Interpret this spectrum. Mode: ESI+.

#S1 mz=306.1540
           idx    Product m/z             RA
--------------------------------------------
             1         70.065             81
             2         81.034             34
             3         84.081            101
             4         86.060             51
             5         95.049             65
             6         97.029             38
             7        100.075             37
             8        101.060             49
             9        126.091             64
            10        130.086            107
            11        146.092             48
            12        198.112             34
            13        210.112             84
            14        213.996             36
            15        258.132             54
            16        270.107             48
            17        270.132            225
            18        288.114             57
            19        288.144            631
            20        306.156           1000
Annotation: Tentative composition C13H24NO7+. Retention time: 20 s.
Annotated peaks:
70.065 C4H8N+
81.034 C5H5O+
84.081 C5H10N+
86.060 C4H8NO+
95.049 C6H7O+
97.029 C5H5O2+
100.075 C5H10NO+
101.060 C5H9O2+
126.091 C7H12NO+
130.086 C6H12NO2+
198.112 C10H16NO3+
210.112 C11H16NO3+
270.132 C13H20NO5+
288.144 C13H22NO6+
306.156 C13H24NO7+ (precursor)

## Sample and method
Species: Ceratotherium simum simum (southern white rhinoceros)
Mass spectrometer: Q Exactive
Preparation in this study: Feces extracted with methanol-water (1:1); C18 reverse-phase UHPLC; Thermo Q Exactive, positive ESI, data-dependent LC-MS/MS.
Run details: latitude and longitude as deposited: 32.88 N, 117.23 W; extract: methanol-water (1:1); method: C18 reverse phase, positive ESI, Q Exactive; setting: zoo; sex: female; health: healthy; material: feces
Data set: SD Zoo - Rhino fecal samples 2019
